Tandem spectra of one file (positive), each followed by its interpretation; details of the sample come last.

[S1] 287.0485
- 116.0495 (1)
- 126.0008 (2)
- 144.0115 (37) "C5H6NO2S+"
- 144.0444 (76) "C9H6NO+"
- 145.0148 (1)
- 145.0477 (4)
- 269.0378 (1)
- 287.0485 (100) "C14H11N2O3S+ precursor"
Annotation?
Likely formula C14H10N2O3S ([M+H]+, ion C14H11N2O3S+). Class: Indoles and derivatives. Eluted at 315 s.
Structure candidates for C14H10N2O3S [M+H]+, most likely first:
- 0.07 methyl 2-(1H-indole-3-carbonyl)-1,3-thiazole-4-carboxylate, COC(=O)c1csc(C(=O)c2c[nH]c3ccccc23)n1
- 0.05 Cc1sc(C(=O)c2c[nH]c3ccccc23)nc1C(=O)O
- 0.05 O=C(O)c1csc(CC(=O)c2c[nH]c3ccccc23)n1 (in silico)
- 0.03 O=C(O)Cc1csc(C(=O)c2c[nH]c3ccccc23)n1 (in silico)
- 0.80 something else

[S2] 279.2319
- 105.0699 (20) "C8H9+"
- 107.0856 (53) "C8H11+"
- 109.1013 (80) "C8H13+"
- 119.0856 (22) "C9H11+"
- 121.0649 (36) "C8H9O+"
- 121.1012 (51) "C9H13+"
- 123.1169 (45) "C9H15+"
- 131.0856 (29) "C10H11+"
- 133.1013 (26) "C10H13+"
- 135.0805 (59) "C9H11O+"
- 135.1169 (34) "C10H15+"
- 137.1326 (24) "C10H17+"
- 145.1013 (24) "C11H13+"
- 147.1168 (19) "C11H15+"
- 149.0962 (42) "C10H13O+"
- 149.1326 (22) "C11H17+"
- 153.0911 (28) "C9H13O2+"
- 159.1169 (28)
- 161.1326 (18) "C12H17+"
- 163.1118 (24) "C11H15O+"
- 167.1069 (20) "C10H15O2+"
- 173.1326 (27)
- 181.1223 (16) "C11H17O2+ (C7H14 lost)"
- 187.1482 (15)
- 219.2109 (54) "C16H27+ (C2H4O2 lost)"
- 243.2109 (67) "C18H27+ (2 H2O lost)"
- 261.2215 (49) "C18H29O+ (H2O lost)"
- 279.2320 (100) "C18H31O2+ precursor"
Which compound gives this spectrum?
The ion is C18H31O2+. Eluted at 381 s.

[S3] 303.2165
- 107.0856 (12) "C8H11+"
- 109.1013 (2)
- 111.0805 (2)
- 111.1168 (2)
- 115.0755 (35) "C6H11O2+"
- 125.0962 (100) "C8H13O+"
- 126.0995 (5)
- 133.0860 (1)
- 135.1169 (32) "C10H15+"
- 136.1202 (2)
- 143.1068 (33) "C8H15O2+"
- 144.1099 (1)
- 153.1275 (50) "C10H17O+"
- 154.1308 (3)
- 171.1381 (11) "C10H19O2+"
Identity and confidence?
Likely formula C16H30O5 ([M+H]+, ion C16H31O5+). Eluted at 418 s.
Structure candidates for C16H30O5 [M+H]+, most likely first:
- 0.13 3-(3-hydroxydecanoyloxy)hexanoic acid, CCCCCCCC(O)CC(=O)OC(CCC)CC(=O)O
- 0.05 3-(3-hydroxyhexanoyloxy)decanoic acid, CCCCCCCC(CC(=O)O)OC(=O)CC(O)CCC
- 0.82 something else

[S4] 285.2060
- 101.0598 (5) "C5H9O2+"
- 105.0700 (3)
- 107.0856 (25) "C8H11+"
- 109.0649 (6) "C7H9O+"
- 109.1013 (11) "C8H13+"
- 111.0806 (8) "C7H11O+"
- 111.1168 (4)
- 113.0597 (8) "C6H9O2+"
- 115.0754 (79) "C6H11O2+"
- 120.0809 (4)
- 121.1012 (4)
- 123.0806 (9) "C8H11O+"
- 124.1121 (5)
- 125.0596 (4)
- 125.0962 (26) "C8H13O+"
- 133.0861 (4)
- 135.1169 (55) "C10H15+"
- 137.0961 (5) "C9H13O+"
- 143.1066 (8) "C8H15O2+"
- 153.1275 (100) "C10H17O+"
- 154.1308 (6)
- 171.1381 (42) "C10H19O2+"
- 172.1417 (3)
- 172.9770 (6)
- 209.1176 (4)
- 221.1905 (4)
- 245.1286 (20)
- 249.1850 (4)
Annotation?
Likely formula C16H28O4 ([M+H]+, ion C16H29O4+). Eluted at 419 s.

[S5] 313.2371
- 107.0857 (20) "C8H11+"
- 109.0648 (2)
- 109.1013 (8) "C8H13+"
- 111.0441 (2)
- 111.0804 (4)
- 111.1170 (2)
- 115.0754 (3)
- 121.1012 (3)
- 123.0806 (6) "C8H11O+"
- 123.1168 (2)
- 125.0962 (100) "C8H13O+"
- 126.0998 (4)
- 135.1169 (42) "C10H15+"
- 136.1203 (3)
- 143.1068 (57) "C8H15O2+"
- 144.1101 (3)
- 153.1275 (65) "C10H17O+"
- 154.1306 (4)
- 155.0469 (4)
- 169.0859 (3)
- 171.1381 (19) "C10H19O2+"
- 181.0836 (4)
- 201.1024 (2)
- 215.0834 (2)
- 231.2110 (2)
- 268.0970 (2)
- 277.2163 (3)
- 313.2350 (4) "C18H33O4+ precursor"
Annotation?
The ion is C18H33O4+. Eluted at 433 s.

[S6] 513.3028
- 101.0596 (1)
- 107.0854 (1)
- 109.0648 (1)
- 109.1013 (1)
- 111.0805 (1)
- 113.0597 (1)
- 123.0416 (1)
- 123.0805 (3) "C8H11O+"
- 139.0755 (1)
- 153.0910 (1)
- 169.0472 (3) "C6H10NaO4+"
- 181.0835 (1)
- 183.0997 (1)
- 187.0579 (2)
- 197.1149 (29) "C9H18NaO3+"
- 198.1181 (2)
- 211.1302 (1)
- 329.1570 (1)
- 343.1729 (37) "C15H28NaO7+"
- 344.1758 (4)
- 367.2458 (47) "C19H36NaO5+"
- 368.2491 (7)
- 513.3036 (100) "C25H46NaO9+ precursor"
Best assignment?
Likely formula C25H46O9 ([M+Na]+, ion C25H46NaO9+). Eluted at 448 s.
Structure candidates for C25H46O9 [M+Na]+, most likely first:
- 0.24 CCCCCCCC(CC(=O)O)OC(=O)CC(CCCCCC)OC1OC(C)C(O)C(O)C1O
- 0.03 CCCCCCCC(CC(=O)OC(CCCCCC)CC(=O)O)OC1OC(C)C(O)C(O)C1O (in silico)
- 0.73 something else

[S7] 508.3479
- 107.0856 (5) "C8H11+"
- 111.0441 (3)
- 111.1170 (3)
- 113.0598 (2)
- 115.0754 (2)
- 121.1012 (9) "C9H13+"
- 123.0805 (3)
- 125.0961 (5) "C8H13O+"
- 129.0546 (7) "C6H9O3+"
- 135.1169 (25) "C10H15+"
- 139.1118 (91) "C9H15O+"
- 140.1151 (5)
- 143.1067 (5) "C8H15O2+"
- 149.1323 (3)
- 153.1275 (100) "C10H17O+"
- 154.1308 (7)
- 157.1225 (72) "C9H17O2+"
- 158.1258 (4)
- 164.0918 (3)
- 167.1432 (6) "C11H19O+"
- 171.1381 (85) "C10H19O2+"
- 172.1415 (6)
- 175.1330 (4)
- 185.1537 (5) "C11H21O2+"
- 189.1486 (5) "C10H21O3+"
- 309.2425 (2)
- 327.2526 (3)
- 444.1534 (3)
What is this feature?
Likely formula C25H46O9 ([M+NH4]+, ion C25H50NO9+). Eluted at 448 s.
Structure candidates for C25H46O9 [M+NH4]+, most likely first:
- 0.13 CCCCCCCC(CC(=O)O)OC(=O)CC(CCCCCC)OC1OC(C)C(O)C(O)C1O
- 0.05 CCCCCCCC(CC(=O)OC(CCCCCC)CC(=O)O)OC1OC(C)C(O)C(O)C1O (in silico)
- 0.82 something else

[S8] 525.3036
- 101.0596 (1)
- 109.1012 (1)
- 111.0805 (1)
- 113.0596 (1)
- 115.0754 (1)
- 121.1010 (1)
- 123.0415 (1)
- 123.0804 (4) "C8H11O+"
- 131.0705 (1)
- 133.0859 (3) "C6H13O3+"
- 137.0961 (1)
- 139.0751 (1)
- 152.9634 (1)
- 169.0473 (3) "C6H10NaO4+"
- 169.0858 (1)
- 183.0993 (30) "C8H16NaO3+"
- 184.1024 (1)
- 187.0573 (1)
- 219.1358 (1)
- 220.8565 (1)
- 265.1047 (1)
- 314.2183 (1)
- 329.1372 (1)
- 329.1572 (41) "C14H26NaO7+"
- 330.1601 (4)
- 379.2458 (55) "C20H36NaO5+"
- 380.2492 (7)
- 525.3035 (100) "C26H46NaO9+ precursor"
What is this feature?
Likely formula C26H46O9 ([M+Na]+, ion C26H46NaO9+). Class: Fatty Acyls. Eluted at 451 s.

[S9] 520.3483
- 105.0700 (5) "C8H9+"
- 107.0857 (9) "C8H11+"
- 109.0649 (6) "C7H9O+"
- 109.1014 (6) "C8H13+"
- 111.0441 (5) "C6H7O2+"
- 111.0807 (5) "C7H11O+"
- 113.0598 (6) "C6H9O2+"
- 119.0856 (11) "C9H11+"
- 121.1013 (9) "C9H13+"
- 123.0805 (16) "C8H11O+"
- 125.0962 (100) "C8H13O+"
- 126.0996 (5)
- 129.0546 (9) "C6H9O3+"
- 133.1013 (9) "C10H13+"
- 135.1168 (8) "C10H15+"
- 137.0962 (5) "C9H13O+"
- 137.1326 (56) "C10H17+"
- 138.1361 (4)
- 139.0755 (3)
- 143.1068 (93) "C8H15O2+"
- 144.1102 (4)
- 155.1434 (3)
- 161.1177 (9) "C8H17O3+"
- 161.1327 (52) "C12H17+"
- 162.1359 (4)
- 179.1432 (52) "C12H19O+"
- 180.1463 (4)
- 197.1537 (8) "C12H21O2+"
Which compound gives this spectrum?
Likely formula C26H46O9 ([M+NH4]+, ion C26H50NO9+). Class: Fatty Acyls. This ion alone may not settle the call. Eluted at 452 s.

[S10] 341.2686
- 101.0598 (7) "C5H9O2+"
- 104.0344 (8)
- 107.0855 (24) "C8H11+"
- 109.0649 (6) "C7H9O+"
- 109.1014 (15) "C8H13+"
- 111.0805 (15) "C7H11O+"
- 113.0598 (9) "C6H9O2+"
- 119.0857 (6) "C9H11+"
- 121.1012 (16) "C9H13+"
- 123.0416 (7)
- 123.0805 (23) "C8H11O+"
- 123.1169 (7) "C9H15+"
- 125.0598 (8) "C7H9O2+"
- 125.0962 (13) "C8H13O+"
- 135.1169 (60) "C10H15+"
- 137.0961 (11) "C9H13O+"
- 143.1068 (8) "C8H15O2+"
- 149.1327 (7) "C11H17+"
- 153.1275 (100) "C10H17O+"
- 163.1483 (6) "C12H19+"
- 169.0863 (8) "C9H13O3+"
- 171.1381 (26) "C10H19O2+"
- 181.0837 (6)
- 183.0628 (13)
- 209.0788 (17)
- 300.2539 (7)
- 301.1412 (9)
- 341.2676 (25) "C20H37O4+ precursor"
What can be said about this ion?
The ion is C20H37O4+. Eluted at 463 s.

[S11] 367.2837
- 101.0598 (1)
- 105.0700 (12) "C8H9+"
- 107.0856 (15) "C8H11+"
- 109.0649 (2)
- 109.1013 (7) "C8H13+"
- 111.0805 (4)
- 111.1169 (2)
- 115.0754 (2)
- 119.0856 (25) "C9H11+"
- 121.1012 (9) "C9H13+"
- 123.0805 (5) "C8H11O+"
- 127.0755 (1)
- 133.1013 (16) "C10H13+"
- 135.1169 (61) "C10H15+"
- 136.1203 (4)
- 137.0963 (3)
- 137.1326 (100) "C10H17+"
- 138.1359 (6)
- 141.0910 (1)
- 151.1483 (2)
- 153.1275 (58) "C10H17O+"
- 154.1308 (3)
- 161.1326 (74) "C12H17+"
- 162.1359 (5)
- 171.1381 (12) "C10H19O2+"
- 179.1432 (49) "C12H19O+"
- 180.1465 (3)
- 197.1537 (7) "C12H21O2+"
What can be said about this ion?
The ion is C22H39O4+. Eluted at 478 s.

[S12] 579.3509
- 102.1238 (1)
- 107.0855 (1)
- 109.1012 (1)
- 111.0803 (1)
- 113.0597 (2)
- 123.0416 (1)
- 123.0803 (3) "C8H11O+"
- 169.0473 (2) "C6H10NaO4+"
- 187.0578 (1)
- 237.1463 (39) "C12H22NaO3+"
- 238.1496 (3)
- 244.7699 (1)
- 314.1276 (1)
- 383.2044 (38) "C18H32NaO7+"
- 383.2289 (1)
- 384.2081 (3)
- 433.2488 (1)
- 433.2928 (57) "C24H42NaO5+"
- 434.2965 (9)
- 480.6667 (1)
- 579.3509 (100) "C30H52NaO9+ precursor"
Best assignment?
Likely formula C30H52O9 ([M+Na]+, ion C30H52NaO9+). Class: Fatty Acyls. Eluted at 491 s.

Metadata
Species: Pseudomonas sp. OV184
Instrument: Q Exactive
Strain: Pseudomonas sp. OV184
Method: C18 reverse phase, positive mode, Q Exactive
Medium: R2A
Extract: methanol-water (1:1)
Material: culture supernatant
Study: Populus trees 153 microbial isolates
Repository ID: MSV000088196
